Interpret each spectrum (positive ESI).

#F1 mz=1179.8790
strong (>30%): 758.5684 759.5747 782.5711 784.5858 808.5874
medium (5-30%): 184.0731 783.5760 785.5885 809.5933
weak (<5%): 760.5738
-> Unknown. Retention time: 6.5 min.

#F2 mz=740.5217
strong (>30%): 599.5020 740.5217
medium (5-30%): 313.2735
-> The ion is C41H75NO8P+. Class: Glycerophospholipids. Estimated probability 0.97. Retention time: 6.4 min.
Annotated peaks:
740.5217: precursor
599.5020: C39H67O4+
313.2735: C19H37O3+

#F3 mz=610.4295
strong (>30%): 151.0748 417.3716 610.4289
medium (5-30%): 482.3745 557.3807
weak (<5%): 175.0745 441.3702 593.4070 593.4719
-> The ion is C34H60NO8+. Estimated probability 1.00. Retention time: 2.9 min.
Annotated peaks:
610.4289: precursor
593.4070: C34H57O8+
557.3807: C34H53O6+
482.3745: C32H50O3+•
441.3702: C30H49O2+
417.3716: C28H49O2+
151.0748: C9H11O2+

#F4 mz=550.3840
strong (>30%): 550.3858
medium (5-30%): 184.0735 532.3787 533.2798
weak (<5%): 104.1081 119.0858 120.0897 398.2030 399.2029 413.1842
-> Level 3: LPC 20:1 | C28H56NO7P | [M+H]+. Retention time: 2.7 min.
Annotated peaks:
550.3858: precursor
532.3787: C28H55NO6P+
184.0735: C5H15NO4P+
119.0858: C9H11+

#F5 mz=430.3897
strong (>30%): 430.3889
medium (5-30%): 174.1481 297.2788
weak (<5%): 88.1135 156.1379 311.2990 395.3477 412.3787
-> Ion C25H52NO4+, likely [M+H]+ of C25H51NO4; structure open. Class: Fatty Acyls. Estimated probability 0.98. Retention time: 4.0 min.
Possible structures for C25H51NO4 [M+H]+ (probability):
CCCCCCCCCCCCCCCC(=O)OC(C)CN(CC(C)O)CC(C)O (in silico): 17%
none of these: 83%
Annotated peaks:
430.3889: precursor
412.3787: C25H50NO3+
297.2788: C19H37O2+
174.1481: C9H20NO2+
156.1379: C9H18NO+

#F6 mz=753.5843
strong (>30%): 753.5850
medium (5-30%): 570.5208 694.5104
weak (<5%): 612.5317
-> Lipid SM 36:1;O2 (C41H83N2O6P, [M+Na]+); chains and positions are not fixed. Estimated probability 0.95. Retention time: 6.7 min.
Annotated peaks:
753.5850: precursor
694.5104: C38H74NNaO6P+
570.5208: C36H69NNaO2+

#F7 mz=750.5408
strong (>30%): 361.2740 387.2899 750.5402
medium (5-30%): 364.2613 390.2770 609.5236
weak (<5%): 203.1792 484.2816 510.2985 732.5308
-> Ion C43H77NO7P+, likely [M+H]+ of C43H76NO7P; structure open. Class: Glycerophospholipids. Estimated probability 0.98. Retention time: 6.8 min.
Annotated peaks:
750.5402: precursor
732.5308: C43H75NO6P+
609.5236: C41H69O3+
510.2985: C27H45NO6P+
484.2816: C25H43NO6P+
387.2899: C25H39O3+
361.2740: C23H37O3+
203.1792: C15H23+

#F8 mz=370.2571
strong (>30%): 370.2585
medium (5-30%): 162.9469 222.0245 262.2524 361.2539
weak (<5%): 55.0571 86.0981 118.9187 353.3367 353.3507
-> No confident match or formula. Retention time: 5.4 min.

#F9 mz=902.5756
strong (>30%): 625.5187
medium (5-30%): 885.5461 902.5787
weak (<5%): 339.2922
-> Ion C47H85NO13P+, likely [M+NH4]+ of C47H81O13P; structure open. Class: Glycerophospholipids. Estimated probability 1.00. Retention time: 5.3 min.
Annotated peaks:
902.5787: precursor
885.5461: C47H82O13P+

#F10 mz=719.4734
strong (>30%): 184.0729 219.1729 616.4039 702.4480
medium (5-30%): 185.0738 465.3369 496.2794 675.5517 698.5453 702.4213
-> No annotation. Retention time: 5.2 min.

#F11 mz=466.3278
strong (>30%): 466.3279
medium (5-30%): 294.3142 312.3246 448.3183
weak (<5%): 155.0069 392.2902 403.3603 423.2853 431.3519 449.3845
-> Ion C23H49NO6P+, likely [M+H]+ of C23H48NO6P; structure open. Class: Glycerophospholipids. Estimated probability 0.98. Retention time: 2.9 min.
Annotated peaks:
466.3279: precursor
448.3183: C23H47NO5P+
423.2853: C21H44O6P+
392.2902: C20H43NO4P+
312.3246: C20H42NO+
294.3142: C20H40N+

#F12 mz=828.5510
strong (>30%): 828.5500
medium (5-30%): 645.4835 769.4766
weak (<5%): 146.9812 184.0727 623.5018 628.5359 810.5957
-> Ion C46H80NNaO8P+, likely [M+Na]+ of C46H80NO8P; structure open. Class: Glycerophospholipids. Estimated probability 0.92. Retention time: 6.0 min.
Annotated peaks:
828.5500: precursor
769.4766: C43H71NaO8P+

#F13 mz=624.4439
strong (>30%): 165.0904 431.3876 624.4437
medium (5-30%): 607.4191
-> Ion C35H62NO8+, likely [M+NH4]+ of C35H58O8; structure open. Estimated probability 1.00. Retention time: 3.1 min.
Possible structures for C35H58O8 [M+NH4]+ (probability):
Cc1c(C)c2c(c(C)c1OC1OC(C(=O)O)C(O)C(O)C1O)CCC(C)(CCCC(C)CCCC(C)CCCC(C)C)O2 (in silico): 23%
none of these: 77%
Annotated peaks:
624.4437: precursor
607.4191: C35H59O8+
431.3876: C29H51O2+
165.0904: C10H13O2+

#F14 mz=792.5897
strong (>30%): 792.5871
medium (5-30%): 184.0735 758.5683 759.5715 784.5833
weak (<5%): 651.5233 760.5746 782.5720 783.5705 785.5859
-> Level 3: PC O-38:6 | C46H82NO7P | [M+H]+. Retention time: 6.5 min.
Annotated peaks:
792.5871: precursor
184.0735: C5H15NO4P+

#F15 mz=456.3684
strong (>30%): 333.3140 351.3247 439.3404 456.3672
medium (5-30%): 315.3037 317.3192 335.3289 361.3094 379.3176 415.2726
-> Ion C26H50NO5+, likely [M+NH4]+ of C26H46O5; structure open. Estimated probability 0.97. Retention time: 4.0 min.
Possible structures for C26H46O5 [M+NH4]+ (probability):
CCCCCCCCCCCCCCCCCC=C1CC(CO)(COC(C)=O)OC1=O: 46%
none of these: 54%
Annotated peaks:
456.3672: precursor
439.3404: C26H47O5+
361.3094: C24H41O2+
351.3247: C23H43O2+
335.3289: C23H43O+
333.3140: C23H41O+
317.3192: C23H41+
315.3037: C23H39+

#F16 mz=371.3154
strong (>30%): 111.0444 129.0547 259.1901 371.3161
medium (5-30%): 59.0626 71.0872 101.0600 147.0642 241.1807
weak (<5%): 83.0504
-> [M+H]+ of Di(2-ethylhexyl) adipate (C22H42O4); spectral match. CCCCC(CC)COC(=O)CCCCC(=O)OCC(CC)CCCC. Retention time: 4.2 min.
Annotated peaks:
371.3161: precursor
259.1901: C14H27O4+ from *OC(=O)CCCCC(=O)OCC(CC)CCCC
241.1807: C14H25O3+ from *C(=O)CCCCC(=O)OCC(CC)CCCC
147.0642: C6H11O4+
129.0547: C6H9O3+
111.0444: C6H7O2+
101.0600: C5H9O2+

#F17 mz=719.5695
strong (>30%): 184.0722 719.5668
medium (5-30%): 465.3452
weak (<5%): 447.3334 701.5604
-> Ion C39H80N2O7P+, likely [M+H]+ of C39H79N2O7P; structure open. Estimated probability 0.92. Retention time: 4.9 min.
Annotated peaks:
719.5668: precursor
701.5604: C39H78N2O6P+
465.3452: C23H50N2O5P+
184.0722: C5H15NO4P+

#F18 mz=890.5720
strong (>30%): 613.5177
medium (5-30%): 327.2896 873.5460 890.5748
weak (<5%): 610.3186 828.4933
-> Fragments are those of a phosphatidylinositol. Mass fits PI 37:4, C46H81O13P, as [M+NH4]+. Retention time: 5.6 min.
Annotated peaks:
890.5748: precursor
873.5460: C46H82O13P+
613.5177: C40H69O4+
327.2896: C20H39O3+

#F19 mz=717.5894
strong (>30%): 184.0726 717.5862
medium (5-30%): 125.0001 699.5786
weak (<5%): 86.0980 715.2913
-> Fragments are those of a sphingomyelin. Mass fits SM 35:1;O2, C40H81N2O6P, as [M+H]+. Retention time: 6.3 min.
Annotated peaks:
717.5862: precursor
699.5786: C40H80N2O5P+
184.0726: C5H15NO4P+
125.0001: C2H6O4P+

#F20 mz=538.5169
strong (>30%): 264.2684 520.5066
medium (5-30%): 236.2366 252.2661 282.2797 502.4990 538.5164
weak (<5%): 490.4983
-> Cer 18:1;O2/16:0, C34H67NO3, [M+H]+; ceramide by its class-specific fragments. Double-bond positions are not determined. Retention time: 6.8 min.
Annotated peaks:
538.5164: precursor
520.5066: C34H66NO2+
502.4990: C34H64NO+
490.4983: C33H64NO+
282.2797: C18H36NO+
264.2684: C18H34N+
236.2366: C16H30N+

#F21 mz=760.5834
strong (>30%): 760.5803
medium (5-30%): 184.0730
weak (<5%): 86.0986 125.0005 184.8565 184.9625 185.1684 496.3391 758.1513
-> PC 34:1, C42H82NO8P, [M+H]+; phosphatidylcholine by its class-specific fragments. Retention time: 6.8 min.
Annotated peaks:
760.5803: precursor
496.3391: C24H51NO7P+
184.0730: C5H15NO4P+
125.0005: C2H6O4P+

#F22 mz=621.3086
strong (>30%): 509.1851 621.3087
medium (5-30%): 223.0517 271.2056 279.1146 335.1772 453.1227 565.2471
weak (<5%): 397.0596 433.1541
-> Ion C33H51O7P2+, likely [M+H]+ of C33H50O7P2; structure open. Class: Benzene and substituted derivatives. Estimated probability 0.94. Retention time: 4.8 min.
Possible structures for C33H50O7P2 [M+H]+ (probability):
CC(C)(C)c1ccc(OP2OCC3(CO2)COP(=O)(Oc2ccc(C(C)(C)C)cc2C(C)(C)C)OC3)c(C(C)(C)C)c1: 30%
CC(C)(C)c1ccc(OP2(=O)OCC3(CO2)COP(=O)(c2ccc(C(C)(C)C)cc2C(C)(C)C)OC3)c(C(C)(C)C)c1 (in silico): 4%
none of these: 66%
Annotated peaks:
621.3087: precursor
565.2471: C29H43O7P2+
509.1851: C25H35O7P2+
453.1227: C21H27O7P2+
433.1541: C19H31O7P2+
397.0596: C17H19O7P2+
335.1772: C19H28O3P+
279.1146: C15H20O3P+
271.2056: C19H27O+
223.0517: C11H12O3P+

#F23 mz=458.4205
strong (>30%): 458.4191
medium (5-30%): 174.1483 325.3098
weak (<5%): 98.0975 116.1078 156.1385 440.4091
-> Ion C27H56NO4+, likely [M+H]+ of C27H55NO4; structure open. Class: Fatty Acyls. Estimated probability 0.94. Retention time: 5.2 min.
Possible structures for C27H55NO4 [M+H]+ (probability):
CCCCCCCCCCCCCCCCCC(=O)OC(C)CN(CC(C)O)CC(C)O (in silico): 10%
none of these: 90%
Annotated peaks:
458.4191: precursor
440.4091: C27H54NO3+
325.3098: C21H41O2+
174.1483: C9H20NO2+
156.1385: C9H18NO+
116.1078: C6H14NO+

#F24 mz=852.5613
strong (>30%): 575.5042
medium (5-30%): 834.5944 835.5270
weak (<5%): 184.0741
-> phosphatidylinositol; PI 34:2; C43H79O13P; [M+NH4]+. Sum composition; the individual chains are not resolved. Retention time: 5.2 min.
Annotated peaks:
575.5042: C37H67O4+

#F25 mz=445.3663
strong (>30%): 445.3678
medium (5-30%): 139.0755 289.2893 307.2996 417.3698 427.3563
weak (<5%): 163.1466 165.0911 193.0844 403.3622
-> The ion is C29H49O3+. Estimated probability 0.98. Retention time: 5.9 min.
Annotated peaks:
445.3678: precursor
427.3563: C29H47O2+
307.2996: C21H39O+
289.2893: C21H37+
165.0911: C10H13O2+
139.0755: C8H11O2+

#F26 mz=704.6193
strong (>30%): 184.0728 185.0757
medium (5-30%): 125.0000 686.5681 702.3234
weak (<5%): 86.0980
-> Unknown. Retention time: 6.0 min.

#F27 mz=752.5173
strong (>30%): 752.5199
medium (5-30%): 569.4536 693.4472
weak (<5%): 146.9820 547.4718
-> Ion C40H76NNaO8P+, likely [M+Na]+ of C40H76NO8P; structure open. Class: Glycerophospholipids. Estimated probability 0.98. Retention time: 5.7 min.
Annotated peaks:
752.5199: precursor
693.4472: C37H67NaO8P+
146.9820: C2H5NaO4P+

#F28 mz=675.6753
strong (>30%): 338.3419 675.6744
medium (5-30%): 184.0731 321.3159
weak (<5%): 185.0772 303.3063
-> The ion is C44H87N2O2+. Estimated probability 0.98. Retention time: 4.5 min.
Annotated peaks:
675.6744: precursor
338.3419: C22H44NO+
321.3159: C22H41O+

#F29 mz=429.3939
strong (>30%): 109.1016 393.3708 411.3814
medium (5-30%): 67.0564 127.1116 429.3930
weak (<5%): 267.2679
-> Ion C26H53O4+, likely [M+H]+ of C26H52O4; structure open. Class: Fatty Acyls. Estimated probability 1.00. Retention time: 4.6 min.
Annotated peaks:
429.3930: precursor
411.3814: C26H51O3+
393.3708: C26H49O2+
267.2679: C18H35O+
127.1116: C8H15O+
109.1016: C8H13+

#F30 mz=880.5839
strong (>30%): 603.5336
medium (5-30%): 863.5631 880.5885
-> Ion C45H87NO13P+, likely [M+NH4]+ of C45H83O13P; structure open. Class: Glycerophospholipids. Estimated probability 0.99. Retention time: 5.8 min.
Annotated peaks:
880.5885: precursor
863.5631: C45H84O13P+
603.5336: C39H71O4+

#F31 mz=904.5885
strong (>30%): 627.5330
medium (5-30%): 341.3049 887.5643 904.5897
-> Ion C47H87NO13P+, likely [M+NH4]+ of C47H83O13P; structure open. Class: Glycerophospholipids. Estimated probability 0.99. Retention time: 5.9 min.
Annotated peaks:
904.5897: precursor
887.5643: C47H84O13P+
627.5330: C41H71O4+
341.3049: C21H41O3+

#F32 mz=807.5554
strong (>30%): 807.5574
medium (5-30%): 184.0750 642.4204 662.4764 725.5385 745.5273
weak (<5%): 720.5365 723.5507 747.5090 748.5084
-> Not annotated. Retention time: 5.4 min.

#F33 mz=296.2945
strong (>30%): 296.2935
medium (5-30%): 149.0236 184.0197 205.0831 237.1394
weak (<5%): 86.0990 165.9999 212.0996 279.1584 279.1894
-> Unknown. Retention time: 3.4 min.

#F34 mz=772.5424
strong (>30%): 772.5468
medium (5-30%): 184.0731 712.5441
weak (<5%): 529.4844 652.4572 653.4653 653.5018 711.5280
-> Unknown. Retention time: 5.6 min.

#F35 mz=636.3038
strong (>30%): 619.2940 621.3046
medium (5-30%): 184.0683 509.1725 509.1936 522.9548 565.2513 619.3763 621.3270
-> No confident match or formula. Retention time: 4.7 min.

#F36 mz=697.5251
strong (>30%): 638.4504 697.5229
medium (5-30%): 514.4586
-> Lipid SM 32:1;O2 (C37H75N2O6P, [M+Na]+); chains and positions are not fixed. Estimated probability 0.96. Retention time: 5.2 min.
Annotated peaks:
697.5229: precursor
638.4504: C34H66NNaO6P+

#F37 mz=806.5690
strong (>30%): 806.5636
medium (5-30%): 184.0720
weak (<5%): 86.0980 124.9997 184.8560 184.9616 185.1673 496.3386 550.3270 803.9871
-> Level 3: PC 38:6 | C46H80NO8P | [M+H]+. Retention time: 6.2 min.
Annotated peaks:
806.5636: precursor
496.3386: C24H51NO7P+
184.0720: C9H12O4+•
124.9997: C2H6O4P+

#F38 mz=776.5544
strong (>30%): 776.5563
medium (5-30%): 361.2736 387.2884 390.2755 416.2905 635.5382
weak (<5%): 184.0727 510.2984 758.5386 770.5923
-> The ion is C45H79NO7P+. Class: Glycerophospholipids. Estimated probability 0.99. Retention time: 6.9 min.
Annotated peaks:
776.5563: precursor
635.5382: C43H71O3+
510.2984: C27H45NO6P+
416.2905: C22H43NO4P+
390.2755: C20H41NO4P+
387.2884: C25H39O3+
361.2736: C23H37O3+
184.0727: C5H15NO4P+

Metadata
Run type: pooled QC
Method: positive mode
Title: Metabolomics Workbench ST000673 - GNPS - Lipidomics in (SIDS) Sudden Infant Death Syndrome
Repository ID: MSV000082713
